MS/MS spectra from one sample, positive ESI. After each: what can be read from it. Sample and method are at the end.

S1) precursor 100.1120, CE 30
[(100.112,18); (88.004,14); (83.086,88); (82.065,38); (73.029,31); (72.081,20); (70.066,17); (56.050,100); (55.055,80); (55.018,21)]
Main product ions: 83.086 C6H11+, 72.081 C4H10N+, 56.050 C3H6N+, 55.055 C4H7+. Ion C6H14N+, likely [M+H]+ of C6H13N; structure open. Estimated probability 0.96. tR 1.0 min.
Candidates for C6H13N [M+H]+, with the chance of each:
  Cyclohexylamine, NC1CCCCC1: 43%
  none of these: 57%

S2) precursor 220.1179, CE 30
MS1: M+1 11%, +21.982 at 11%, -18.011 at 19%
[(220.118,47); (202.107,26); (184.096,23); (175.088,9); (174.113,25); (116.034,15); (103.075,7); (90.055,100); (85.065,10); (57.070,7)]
Fragments: 202.107 C9H16NO4+, 90.055 C3H8NO2+. Level 3: C9H17NO5 | [M+H]+ | pantothenic acid or isomer | CC(C)(CO)C(O)C(=O)NCCC(=O)O. (Organooxygen compounds). tR 1.0 min.

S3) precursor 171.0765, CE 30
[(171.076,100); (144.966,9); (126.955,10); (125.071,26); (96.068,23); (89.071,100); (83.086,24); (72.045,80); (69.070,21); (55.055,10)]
Ion C7H11N2O3+, likely [M+H]+ of C7H10N2O3; structure open. Estimated probability 0.95. tR 1.2 min.
Candidates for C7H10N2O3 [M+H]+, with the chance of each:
  1-methyl-5-imidazolelactic acid, Cn1cncc1CC(O)C(=O)O: 51%
  none of these: 49%

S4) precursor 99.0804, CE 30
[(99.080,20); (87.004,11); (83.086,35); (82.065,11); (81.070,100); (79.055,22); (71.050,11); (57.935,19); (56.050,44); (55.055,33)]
Main product ions: 81.070 C6H9+, 55.055 C4H7+. Ion C6H11O+, likely [M+H]+ of C6H10O; structure open. Estimated probability 0.97. tR 1.2 min.
Candidates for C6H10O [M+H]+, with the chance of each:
  Cyclohexanone, O=C1CCCCC1: 35%
  4-Hexenal, CC=CCCC=O: 7%
  none of these: 58%

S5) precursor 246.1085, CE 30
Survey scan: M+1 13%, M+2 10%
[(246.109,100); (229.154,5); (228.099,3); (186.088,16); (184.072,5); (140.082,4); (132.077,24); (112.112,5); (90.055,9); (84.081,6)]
Main product ions: 186.088 C7H12N3O3+, 132.077 C4H10N3O2+. Best ion formula, uncertain: C9H16N3O5+. Estimated probability 0.54. tR 1.2 min.
Candidates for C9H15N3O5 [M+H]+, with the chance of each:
  CN(CC(=O)O)C(=N)NCCCC(=O)C(=O)O (in silico): 18%
  none of these: 82%

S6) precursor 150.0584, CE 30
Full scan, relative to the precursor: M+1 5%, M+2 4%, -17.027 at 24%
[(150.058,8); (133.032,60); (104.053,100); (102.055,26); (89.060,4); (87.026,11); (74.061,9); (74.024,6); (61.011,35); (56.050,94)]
Losses: H3N (ammonia) to 133.032, CH2O2 (formic acid (or H2O + CO)) to 104.053. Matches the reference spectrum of Methionine. Formula C5H11NO2S, ion [M+H]+, structure C(CSC)C(N)C(=O)O. Class: Organic acids and derivatives / Carboxylic acids and derivatives. tR 1.2 min.

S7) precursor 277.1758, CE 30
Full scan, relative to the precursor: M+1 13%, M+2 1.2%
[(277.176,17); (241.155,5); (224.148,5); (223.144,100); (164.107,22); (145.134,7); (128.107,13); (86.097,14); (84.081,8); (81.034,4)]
Assigned ions: 223.144 C12H19N2O2+, 164.107 C10H14NO+, 128.107 C7H14NO+, 86.097 C5H12N+. Ion C12H25N2O5+, likely [M+H]+ of C12H24N2O5; structure open. Likely class: Organooxygen compounds. Estimated probability 0.99. tR 1.3 min.
Candidates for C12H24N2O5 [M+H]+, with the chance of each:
  CC(=O)NCCCCCNCC(=O)C(O)C(O)CO (in silico): 15%
  CC(=O)NCCCCCNCC1(O)OCC(O)C1O (in silico): 5%
  none of these: 80%

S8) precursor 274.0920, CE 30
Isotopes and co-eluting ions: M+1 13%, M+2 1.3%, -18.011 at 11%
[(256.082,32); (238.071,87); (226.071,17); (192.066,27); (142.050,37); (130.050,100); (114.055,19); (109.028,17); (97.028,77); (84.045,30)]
Peaks explained: 238.071 C11H12NO5+, 130.050 C5H8NO3+, 97.028 C5H5O2+. Composition C11H16NO7+; not identified further. Likely class: Carboxylic acids and derivatives. Estimated probability 0.99. tR 1.3 min.
Candidates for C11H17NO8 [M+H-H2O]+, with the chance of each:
  N-Fructosyl pyroglutamate, O=C(O)C1CCC(=O)N1CC1(O)OC(CO)C(O)C1O: 12%
  O=C(O)C1CCC(=O)N1CC1(O)OCC(O)C(O)C1O: 7%
  O=C(CN1C(=O)CCC1C(=O)O)C(O)C(O)C(O)CO: 4%
  none of these: 77%

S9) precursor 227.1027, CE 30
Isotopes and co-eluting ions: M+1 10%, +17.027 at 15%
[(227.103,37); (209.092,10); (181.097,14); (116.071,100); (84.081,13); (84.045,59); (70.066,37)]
Peaks explained: 116.071 C5H10NO2+, 84.045 C4H6NO+. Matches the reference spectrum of PyroGlu-Pro. Formula C10H14N2O4, ion [M+H]+, structure C(=O)(O)C1CCCN1C(=O)C1CCC(=O)N1. (Organic acids and derivatives > Carboxylic acids and derivatives). tR 1.3 min.

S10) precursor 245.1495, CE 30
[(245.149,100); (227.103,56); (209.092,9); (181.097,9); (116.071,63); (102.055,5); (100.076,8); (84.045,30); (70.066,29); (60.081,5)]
Fragments: 116.071 C5H10NO2+, 84.045 C4H6NO+, 70.066 C4H8N+. Composition C11H21N2O4+; not identified further. Likely class: Carboxylic acids and derivatives. Estimated probability 0.98. tR 1.3 min.

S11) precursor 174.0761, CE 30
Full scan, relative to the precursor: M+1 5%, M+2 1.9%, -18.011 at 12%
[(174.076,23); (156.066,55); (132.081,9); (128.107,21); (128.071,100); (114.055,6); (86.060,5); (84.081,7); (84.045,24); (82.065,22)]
Peaks explained: 156.066 C7H10NO3+, 128.071 C6H10NO2+. Level 3: related to the [M+H]+ ion of a known compound, CC(NC(CCC(=O)O)C(=O)O)C(=O)O, with -CH2O2 (-46.0055 Da). Ion C7H12NO4+, neutral C7H11NO4. The link is tentative. tR 1.3 min.

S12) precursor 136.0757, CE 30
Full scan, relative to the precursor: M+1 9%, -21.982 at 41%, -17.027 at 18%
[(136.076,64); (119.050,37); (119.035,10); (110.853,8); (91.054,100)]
Main product ions: 119.050 C8H7O+, 91.054 C7H7+. Composition C8H10NO+; not identified further. Estimated probability 1.00. tR 1.3 min.

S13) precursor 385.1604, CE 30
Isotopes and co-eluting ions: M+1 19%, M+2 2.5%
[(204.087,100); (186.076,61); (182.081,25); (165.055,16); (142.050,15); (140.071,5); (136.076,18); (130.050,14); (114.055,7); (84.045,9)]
Assigned ions: 204.087 C8H14NO5+, 186.076 C8H12NO4+, 182.081 C9H12NO3+. Ion C17H25N2O8+, likely [M+H]+ of C17H24N2O8; structure open. Likely class: Carboxylic acids and derivatives. Estimated probability 0.97. tR 1.3 min.
Candidates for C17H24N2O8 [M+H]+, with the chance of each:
  O=C(CCC(NCC(O)CO)C(=O)O)NC(Cc1ccc(O)cc1)C(=O)O (in silico): 22%
  none of these: 78%

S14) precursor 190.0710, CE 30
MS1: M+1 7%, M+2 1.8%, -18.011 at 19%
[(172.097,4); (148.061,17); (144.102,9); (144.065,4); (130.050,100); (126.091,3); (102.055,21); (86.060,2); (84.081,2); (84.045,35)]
Fragment formulas: 130.050 C5H8NO3+, 102.055 C4H8NO2+, 84.045 C4H6NO+. Level 2: N-acetyl-dl-glutamic acid | C7H11NO5 | [M+H]+ | CC(=O)NC(CCC(=O)O)C(=O)O. Belongs to Organic acids and derivatives > Carboxylic acids and derivatives. tR 1.3 min.

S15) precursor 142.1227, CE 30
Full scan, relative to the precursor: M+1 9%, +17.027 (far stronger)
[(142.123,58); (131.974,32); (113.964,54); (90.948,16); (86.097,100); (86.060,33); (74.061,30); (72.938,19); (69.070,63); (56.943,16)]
Assigned ions: 86.097 C5H12N+, 86.060 C4H8NO+, 74.061 C3H8NO+, 69.070 C5H9+. Composition C8H16NO+; not identified further. Estimated probability 1.00. tR 1.3 min.

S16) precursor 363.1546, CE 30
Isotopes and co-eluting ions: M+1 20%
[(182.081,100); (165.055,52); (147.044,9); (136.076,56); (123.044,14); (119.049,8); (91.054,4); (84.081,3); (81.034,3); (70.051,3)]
Peaks explained: 182.081 C9H12NO3+, 165.055 C9H9O3+, 147.044 C9H7O2+, 136.076 C8H10NO+, 123.044 C7H7O2+, 119.049 C8H7O+. Composition C18H23N2O6+; not identified further. Likely class: Carboxylic acids and derivatives. Estimated probability 1.00. tR 1.3 min.

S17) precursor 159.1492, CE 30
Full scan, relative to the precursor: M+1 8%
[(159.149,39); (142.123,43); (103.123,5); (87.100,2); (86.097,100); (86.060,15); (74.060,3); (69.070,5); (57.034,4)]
Neutral losses: H3N (ammonia) to 142.123. Level 2: C3:0 Cadaverine | C8H18N2O | [M+H]+ | C(CCN)CCNC(=O)CC. tR 1.4 min.

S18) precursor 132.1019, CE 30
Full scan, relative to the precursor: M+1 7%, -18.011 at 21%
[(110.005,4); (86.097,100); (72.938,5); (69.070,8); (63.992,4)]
Fragment formulas: 86.097 C5H12N+, 69.070 C5H9+. Ion C6H14NO2+, likely [M+H]+ of C6H13NO2; structure open. Likely class: Carboxylic acids and derivatives. Estimated probability 0.90. tR 1.4 min.
Candidates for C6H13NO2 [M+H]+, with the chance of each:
  Leucine, CC(C)CC(N)C(=O)O: 34%
  Norleucine, CCCCC(N)C(=O)O: 8%
  Isoleucine, CCC(C)C(N)C(=O)O: 4%
  none of these: 54%

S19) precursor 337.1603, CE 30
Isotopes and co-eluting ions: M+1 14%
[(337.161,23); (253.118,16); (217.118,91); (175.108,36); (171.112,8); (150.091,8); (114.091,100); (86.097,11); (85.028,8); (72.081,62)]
Peaks explained: 253.118 C12H17N2O4+, 217.118 C9H17N2O4+, 175.108 C7H15N2O3+, 114.091 C6H12NO+, 86.097 C5H12N+, 72.081 C4H10N+. Ion C13H25N2O8+, likely [M+H]+ of C13H24N2O8; structure open. Likely class: Carboxylic acids and derivatives. Estimated probability 0.99. tR 1.4 min.
Candidates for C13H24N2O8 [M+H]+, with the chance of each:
  CC(C)C(NC1OC(CO)C(O)C(O)C1O)C(=O)NCC(=O)O (in silico): 12%
  none of these: 88%

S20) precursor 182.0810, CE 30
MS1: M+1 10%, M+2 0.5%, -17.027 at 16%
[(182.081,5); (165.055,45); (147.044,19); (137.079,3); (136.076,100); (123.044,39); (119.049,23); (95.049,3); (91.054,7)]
Neutral losses: H3N (ammonia) to 165.055, CH2O2 (formic acid (or H2O + CO)) to 136.076. Marker ions: 136.076 tyrosine immonium, 91.054 benzyl/tropylium. Putatively Tyrosine (C9H11NO3, [M+H]+): NC(Cc1ccc(O)cc1)C(=O)O. Class: Carboxylic acids and derivatives. tR 1.4 min.

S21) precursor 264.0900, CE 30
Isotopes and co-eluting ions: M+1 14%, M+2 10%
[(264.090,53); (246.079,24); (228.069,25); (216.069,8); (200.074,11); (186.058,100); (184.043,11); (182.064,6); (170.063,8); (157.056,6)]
Fragments: 246.079 C10H16NO4S+, 228.069 C10H14NO3S+, 200.074 C9H14NO2S+, 186.058 C8H12NO2S+. Ion C10H18NO5S+, likely [M+H]+ of C10H17NO5S; structure open. Likely class: Azoles. Estimated probability 0.99. tR 1.4 min.

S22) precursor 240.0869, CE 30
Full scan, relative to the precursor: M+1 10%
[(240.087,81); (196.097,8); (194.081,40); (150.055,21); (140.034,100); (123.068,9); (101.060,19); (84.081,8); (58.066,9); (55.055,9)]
Main product ions: 194.081 C10H12NO3+, 140.034 C6H6NO3+. Ion C11H14NO5+, likely [M+H]+ of C11H13NO5; structure open. Estimated probability 0.92. tR 1.4 min.

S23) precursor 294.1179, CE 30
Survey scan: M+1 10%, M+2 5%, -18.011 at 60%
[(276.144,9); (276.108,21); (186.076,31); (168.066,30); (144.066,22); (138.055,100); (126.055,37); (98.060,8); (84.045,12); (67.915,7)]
Neutral losses: H2O (water) to 276.108. C11H19NO8, seen as [M+H]+. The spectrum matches N-Acetylmuramic Acid, C(C)(OC1C(O)C(CO)OC(O)C1NC(C)=O)C(=O)O (MSI level 2). Compound class: Organooxygen compounds. tR 1.4 min.

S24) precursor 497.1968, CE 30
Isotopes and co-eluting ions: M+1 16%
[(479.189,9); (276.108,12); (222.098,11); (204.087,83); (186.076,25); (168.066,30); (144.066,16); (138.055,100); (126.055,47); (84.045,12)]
Main product ions: 204.087 C8H14NO5+, 186.076 C8H12NO4+, 168.066 C8H10NO3+, 144.066 C6H10NO3+, 138.055 C7H8NO2+, 126.055 C6H8NO2+. (NAG)(NAM)-None, C19H32N2O13, [M+H]+, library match (level 2). SMILES CC(=O)NC1C(OC2C(CO)OC(O)C(NC(C)=O)C2OC(C)C(=O)O)OC(CO)C(O)C1O. (Organic oxygen compounds > Organooxygen compounds). tR 1.4 min.

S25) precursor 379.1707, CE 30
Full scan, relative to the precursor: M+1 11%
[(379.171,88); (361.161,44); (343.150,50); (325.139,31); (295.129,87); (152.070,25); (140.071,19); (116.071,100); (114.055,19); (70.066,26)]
Fragment formulas: 295.129 C14H19N2O5+, 116.071 C5H10NO2+. Ion C15H27N2O9+, likely [M+H]+ of C15H26N2O9; structure open. Estimated probability 0.82. tR 1.4 min.
Candidates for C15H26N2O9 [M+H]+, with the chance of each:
  CC(O)C(NCC(=O)C(O)C(O)C(O)CO)C(=O)N1CCCC1C(=O)O (in silico): 15%
  none of these: 85%

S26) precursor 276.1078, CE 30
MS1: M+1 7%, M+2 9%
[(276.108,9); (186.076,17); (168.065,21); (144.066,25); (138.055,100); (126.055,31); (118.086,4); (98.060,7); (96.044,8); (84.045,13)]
Composition C11H18NO7+; not identified further. Likely class: Organooxygen compounds. Estimated probability 1.00. tR 1.4 min.

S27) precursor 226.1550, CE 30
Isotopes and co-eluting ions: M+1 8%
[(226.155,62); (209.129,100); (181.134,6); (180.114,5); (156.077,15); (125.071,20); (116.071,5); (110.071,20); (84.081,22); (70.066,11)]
Fragment formulas: 209.129 C11H17N2O2+, 125.071 C6H9N2O+, 110.071 C5H8N3+, 84.081 C5H10N+. Composition C11H20N3O2+; not identified further. Likely class: Carboxylic acids and derivatives. Estimated probability 0.95. tR 1.4 min.

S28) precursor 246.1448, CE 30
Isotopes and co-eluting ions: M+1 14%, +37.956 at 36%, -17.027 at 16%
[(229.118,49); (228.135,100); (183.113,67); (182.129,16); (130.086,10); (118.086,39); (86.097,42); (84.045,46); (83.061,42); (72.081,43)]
Main product ions: 229.118 C10H17N2O4+, 228.135 C10H18N3O3+, 183.113 C9H15N2O2+, 84.045 C4H6NO+. Ion C10H20N3O4+, likely [M+H]+ of C10H19N3O4; structure open. Likely class: Carboxylic acids and derivatives. Estimated probability 0.99. tR 1.4 min.
Candidates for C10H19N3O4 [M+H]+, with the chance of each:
  Glutaminyl-Valine, CC(C)C(NC(=O)C(N)CCC(N)=O)C(=O)O: 45%
  none of these: 55%

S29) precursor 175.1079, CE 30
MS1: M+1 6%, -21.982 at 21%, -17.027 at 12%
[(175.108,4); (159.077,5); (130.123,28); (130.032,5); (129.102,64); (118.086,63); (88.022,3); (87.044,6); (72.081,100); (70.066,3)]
Fragments: 159.077 C6H11N2O3+, 129.102 C6H13N2O+, 118.086 C5H12NO2+, 87.044 C4H7O2+, 72.081 C4H10N+, 70.066 C4H8N+. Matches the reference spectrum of Gly-Val. Formula C7H14N2O3, ion [M+H]+, structure CC(C)C(NC(=O)CN)C(=O)O. The isomer CC(CC(N)=O)NC(C)C(=O)O fits about as well. (Organic acids and derivatives > Carboxylic acids and derivatives). tR 1.4 min.

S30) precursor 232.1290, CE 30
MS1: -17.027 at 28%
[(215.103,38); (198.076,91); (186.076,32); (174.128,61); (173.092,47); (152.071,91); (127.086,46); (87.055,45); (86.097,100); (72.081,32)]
Main product ions: 215.103 C9H15N2O4+, 173.092 C7H13N2O3+, 152.071 C8H10NO2+, 127.086 C6H11N2O+, 87.055 C3H7N2O+, 86.097 C5H12N+. Ion C9H18N3O4+, likely [M+H]+ of C9H17N3O4; structure open. Likely class: Carboxylic acids and derivatives. Estimated probability 0.95. tR 1.4 min.
Candidates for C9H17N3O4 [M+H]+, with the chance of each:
  Asn-Val, CC(C)C(NC(=O)C(N)CC(N)=O)C(=O)O: 32%
  none of these: 68%

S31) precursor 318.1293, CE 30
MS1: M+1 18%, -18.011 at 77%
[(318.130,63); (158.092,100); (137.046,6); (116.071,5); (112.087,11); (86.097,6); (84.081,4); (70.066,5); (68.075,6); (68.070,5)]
Ion C12H20N3O7+; neutral C12H19N3O7, RDBE 5; structure open. tR 1.5 min.

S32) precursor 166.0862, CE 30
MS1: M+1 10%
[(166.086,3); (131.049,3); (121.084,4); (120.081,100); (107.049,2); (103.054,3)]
Fragments: 131.049 C9H7O+, 120.081 C8H10N+, 103.054 C8H7+. Putatively Phenylalanine (C9H11NO2, [M+H]+): NC(Cc1ccccc1)C(=O)O. Class: Organic acids and derivatives / Carboxylic acids and derivatives. tR 1.5 min.

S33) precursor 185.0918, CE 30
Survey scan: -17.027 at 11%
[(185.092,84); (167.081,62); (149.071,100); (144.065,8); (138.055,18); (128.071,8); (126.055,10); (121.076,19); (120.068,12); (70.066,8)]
Ion C8H13N2O3+, likely [M+H]+ of C8H12N2O3; structure open. Estimated probability 0.81. tR 1.5 min.

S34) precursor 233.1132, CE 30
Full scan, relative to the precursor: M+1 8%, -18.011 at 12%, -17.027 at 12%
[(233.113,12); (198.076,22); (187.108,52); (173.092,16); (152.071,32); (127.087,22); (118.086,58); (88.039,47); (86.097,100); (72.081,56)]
Fragments: 187.108 C8H15N2O3+, 152.071 C8H10NO2+, 118.086 C5H12NO2+, 88.039 C3H6NO2+, 86.097 C5H12N+, 72.081 C4H10N+. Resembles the [M+H]+ spectrum of aspartylleucine (CC(C)CC(NC(=O)C(N)CC(=O)O)C(=O)O, m/z 247.1288); the precursor differs by -CH2. Formula C9H16N2O5, [M+H]+. Likely change: one CH2 fewer (demethylated form or lower homolog). The formula is firmer than the structure. tR 1.5 min.

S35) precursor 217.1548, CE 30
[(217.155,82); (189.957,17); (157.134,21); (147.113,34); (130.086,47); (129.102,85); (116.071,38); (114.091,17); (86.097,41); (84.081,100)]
The precursor loses C4H8O2 (C4H8O2) to 129.102. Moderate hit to Lys-C4:0, CCCC(=O)NC(CCCCN)C(=O)O; C10H20N2O3 as [M+H]+. The formula is firmer than the structure. tR 1.5 min.

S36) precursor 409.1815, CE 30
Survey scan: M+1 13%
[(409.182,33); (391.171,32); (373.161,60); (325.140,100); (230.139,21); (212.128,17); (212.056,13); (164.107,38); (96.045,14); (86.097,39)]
Peaks explained: 373.161 C16H25N2O8+, 325.140 C15H21N2O6+. Ion C16H29N2O10+, likely [M+H]+ of C16H28N2O10; structure open. Likely class: Carboxylic acids and derivatives. Estimated probability 0.97. tR 1.5 min.
Candidates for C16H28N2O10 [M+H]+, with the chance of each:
  N-(1-deoxyfructos-1-yl)-isoleucyl-aspartate, CCC(C)C(NCC1(O)OCC(O)C(O)C1O)C(=O)NC(CC(=O)O)C(=O)O: 24%
  CC(C)CC(NCC(=O)C(O)C(O)C(O)CO)C(=O)NC(CC(=O)O)C(=O)O (in silico): 4%
  none of these: 72%

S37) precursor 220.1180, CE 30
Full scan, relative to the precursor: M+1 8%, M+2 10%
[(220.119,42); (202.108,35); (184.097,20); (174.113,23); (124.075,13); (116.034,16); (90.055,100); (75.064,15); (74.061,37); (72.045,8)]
Losses: H2O (water) to 202.108, H4O2 (two waters) to 184.097, CH2O2 (formic acid (or H2O + CO)) to 174.113. Level 3: C9H17NO5 | [M+H]+ | pantothenic acid or isomer | CC(C)(CO)C(O)C(=O)NCCC(=O)O. Compound class: Organooxygen compounds. tR 1.5 min.

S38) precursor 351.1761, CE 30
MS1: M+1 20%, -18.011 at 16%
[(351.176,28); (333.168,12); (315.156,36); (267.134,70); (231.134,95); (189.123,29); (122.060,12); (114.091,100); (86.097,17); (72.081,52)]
Assigned ions: 231.134 C10H19N2O4+, 114.091 C6H12NO+. Ion C14H27N2O8+, likely [M+H]+ of C14H26N2O8; structure open. Estimated probability 0.78. tR 1.5 min.
Candidates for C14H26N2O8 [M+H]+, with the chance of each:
  CC(NC(=O)C(NC1OC(CO)C(O)C(O)C1O)C(C)C)C(=O)O (in silico): 10%
  none of these: 90%

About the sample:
MS platform: Thermo Scientific Q Exactive Plus
MassIVE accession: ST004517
